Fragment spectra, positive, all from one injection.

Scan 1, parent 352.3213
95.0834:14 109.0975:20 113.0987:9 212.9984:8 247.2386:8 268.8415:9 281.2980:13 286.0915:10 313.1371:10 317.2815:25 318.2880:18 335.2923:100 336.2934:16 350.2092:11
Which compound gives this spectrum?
Ion formula C22H42NO2+; adduct and structure open. RT = 4.8 min.
Fragment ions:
- 335.2923 C22H39O2+ (NH3 lost)
- 317.2815 C22H37O+ (H2O + NH3 lost)

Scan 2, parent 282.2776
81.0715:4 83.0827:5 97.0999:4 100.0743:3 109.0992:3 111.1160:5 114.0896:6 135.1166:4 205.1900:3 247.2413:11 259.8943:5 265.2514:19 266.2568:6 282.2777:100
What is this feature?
Ion formula C18H36NO+; adduct and structure open. RT = 5.9 min.
Fragment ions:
- 282.2777 C18H36NO+ (precursor)
- 265.2514 C18H33O+ (NH3 lost)
- 247.2413 C18H31+ (H2O + NH3 lost)
- 135.1166 C10H15+
- 111.1160 C8H15+
- 97.0999 C7H13+

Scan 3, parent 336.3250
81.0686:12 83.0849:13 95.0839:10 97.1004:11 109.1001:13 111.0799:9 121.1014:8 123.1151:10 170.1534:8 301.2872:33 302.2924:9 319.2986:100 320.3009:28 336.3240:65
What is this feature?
Ion formula C22H42NO+; adduct and structure open. RT = 7.1 min.
Fragment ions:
- 336.3240 C22H42NO+ (precursor)
- 319.2986 C22H39O+ (NH3 lost)
- 301.2872 C22H37+ (H2O + NH3 lost)
- 170.1534 C10H20NO+
- 121.1014 C9H13+
- 111.0799 C7H11O+
- 109.1001 C8H13+
- 97.1004 C7H13+
- 83.0849 C6H11+
- 81.0686 C6H9+

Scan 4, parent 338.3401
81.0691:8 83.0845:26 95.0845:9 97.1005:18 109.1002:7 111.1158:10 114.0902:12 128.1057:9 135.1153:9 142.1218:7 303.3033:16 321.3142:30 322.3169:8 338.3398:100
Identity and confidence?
C22H43NO, seen as [M+H]+: FA 22:1 amide. RT = 7.7 min.
Fragment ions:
- 338.3398 C22H44NO+ (precursor)
- 321.3142 C22H41O+ (NH3 lost)
- 303.3033 C22H39+ (H2O + NH3 lost)
- 142.1218 C8H16NO+
- 135.1153 C10H15+
- 128.1057 C7H14NO+
- 114.0902 C6H12NO+
- 111.1158 C8H15+
- 109.1002 C8H13+
- 97.1005 C7H13+
- 95.0845 C7H11+
- 83.0845 C6H11+
- 81.0691 C6H9+

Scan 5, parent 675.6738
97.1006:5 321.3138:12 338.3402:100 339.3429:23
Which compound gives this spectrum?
Ion formula C44H87N2O2+; adduct and structure open. Likely class: Fatty Acyls. RT = 7.7 min.
Fragment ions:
- 338.3402 C22H44NO+
- 321.3138 C22H41O+
- 97.1006 C7H13+

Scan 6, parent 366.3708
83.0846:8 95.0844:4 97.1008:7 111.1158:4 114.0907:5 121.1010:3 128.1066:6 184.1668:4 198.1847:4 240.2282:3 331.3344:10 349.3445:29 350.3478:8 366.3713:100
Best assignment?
Ion formula C24H48NO+; adduct and structure open. Likely class: Fatty Acyls. RT = 8.4 min.
Fragment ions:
- 366.3713 C24H48NO+ (precursor)
- 349.3445 C24H45O+ (NH3 lost)
- 331.3344 C24H43+ (H2O + NH3 lost)
- 198.1847 C12H24NO+
- 128.1066 C7H14NO+
- 121.1010 C9H13+
- 114.0907 C6H12NO+
- 111.1158 C8H15+
- 97.1008 C7H13+
- 95.0844 C7H11+
- 83.0846 C6H11+

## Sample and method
Instrument: maXis
Run details: run type: blank; method: reverse phase C18, ESI positive, maXis II
Data set: twin study
